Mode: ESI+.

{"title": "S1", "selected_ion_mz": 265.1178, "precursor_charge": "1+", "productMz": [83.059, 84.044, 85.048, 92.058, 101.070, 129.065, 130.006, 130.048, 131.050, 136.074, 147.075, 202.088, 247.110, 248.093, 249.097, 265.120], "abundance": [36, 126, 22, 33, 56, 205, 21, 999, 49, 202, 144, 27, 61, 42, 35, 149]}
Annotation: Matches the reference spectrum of Phenylacetylglutamine. Formula C13H16N2O4, ion [M+H]+, structure NC(=O)CCC(NC(=O)Cc1ccccc1)C(=O)O. tR 2.2 min.
Annotated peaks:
265.120 C13H17N2O4+ precursor
130.048 C5H8NO3+ (piece *C(CCC(N)=O)C(=O)O)
129.065 C5H9N2O2+
101.070 C4H9N2O+
84.044 C4H6NO+

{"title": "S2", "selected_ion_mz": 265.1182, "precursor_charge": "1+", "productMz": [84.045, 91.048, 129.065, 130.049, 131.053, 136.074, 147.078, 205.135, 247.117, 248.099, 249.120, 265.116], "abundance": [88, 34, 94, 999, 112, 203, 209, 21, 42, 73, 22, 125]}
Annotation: Putatively Phenylacetylglutamine (C13H16N2O4, [M+H]+): NC(=O)CCC(NC(=O)Cc1ccccc1)C(=O)O Stereochemistry is not determined. tR 2.2 min.
Annotated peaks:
265.116 C13H17N2O4+ precursor
136.074 C8H10NO+ (piece *NC(=O)Cc1ccccc1)
130.049 C5H8NO3+ (piece *C(CCC(N)=O)C(=O)O)
129.065 C5H9N2O2+
84.045 C4H6NO+

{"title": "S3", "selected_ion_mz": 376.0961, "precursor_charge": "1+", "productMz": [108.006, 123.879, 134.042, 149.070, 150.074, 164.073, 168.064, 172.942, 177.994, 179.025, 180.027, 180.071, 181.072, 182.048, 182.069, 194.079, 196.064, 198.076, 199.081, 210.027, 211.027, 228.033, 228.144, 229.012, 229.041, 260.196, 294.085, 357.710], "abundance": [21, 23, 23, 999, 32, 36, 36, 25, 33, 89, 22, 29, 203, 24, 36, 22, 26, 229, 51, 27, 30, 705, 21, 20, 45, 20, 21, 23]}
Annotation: Level 2: C17H17N3O5S | [M+H]+ | COc1c(C(=O)O)cnc(CS(=O)c2nc3cc(OC)ccc3[nH]2)c1C. tR 2.6 min.
Annotated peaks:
228.033 C9H10NO4S+ (piece *S(=O)Cc1ncc(C(=O)O)c(OC)c1C)
181.072 C9H11NO3+•
168.064 C8H10NO3+ (piece *c1ncc(C(=O)O)c(OC)c1C)
149.070 C8H9N2O+ (piece *c1nc2cc(OC)ccc2[nH]1)

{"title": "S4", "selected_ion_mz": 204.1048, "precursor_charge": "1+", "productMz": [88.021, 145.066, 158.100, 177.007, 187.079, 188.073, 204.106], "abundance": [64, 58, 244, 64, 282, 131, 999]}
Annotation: Ion formula C9H18NO2S+; adduct and structure open. (p = 0.92). tR 2.7 min.
Annotated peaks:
204.106 C9H18NO2S+ precursor
188.073 C8H14NO2S+ loss of CH4
187.079 C9H15O2S+ loss of NH3
158.100 C8H16NS+ loss of CH2O2
88.021 C3H6NS+

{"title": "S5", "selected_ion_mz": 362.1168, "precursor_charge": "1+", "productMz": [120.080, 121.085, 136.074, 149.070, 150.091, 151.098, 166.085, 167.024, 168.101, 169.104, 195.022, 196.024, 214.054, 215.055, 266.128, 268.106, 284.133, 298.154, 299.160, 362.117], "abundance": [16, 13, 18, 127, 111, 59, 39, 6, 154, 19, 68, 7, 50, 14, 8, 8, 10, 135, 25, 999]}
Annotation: [M+H]+ of C17H19N3O4S. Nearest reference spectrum Omeprazole sulfone, COc1ccc2[nH]c(S(=O)(=O)Cc3ncc(C)c(OC)c3C)nc2c1; the fit is partial, so an isomer is as likely. tR 3.0 min.
Annotated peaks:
362.117 C17H20N3O4S+ precursor
298.154 C17H20N3O2+ loss of O2S
214.054 C12H10N2S+•
168.101 C9H14NO2+
166.085 C9H12NO2+
151.098 C9H13NO+•
150.091 C9H12NO+
149.070 C8H9N2O+
121.085 C5H13O3+
120.080 C8H10N+

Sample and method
Sample origin: Homo sapiens
Acquired on: maXis
Preparation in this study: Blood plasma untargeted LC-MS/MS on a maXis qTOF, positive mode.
Clinical group: after antibiotics
Time: 480 min after dosing
Material: blood plasma
Treatment: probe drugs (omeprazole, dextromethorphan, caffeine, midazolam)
Method: LC-MS/MS positive mode maXis
Dataset: INN - Drug Metabolism Blood
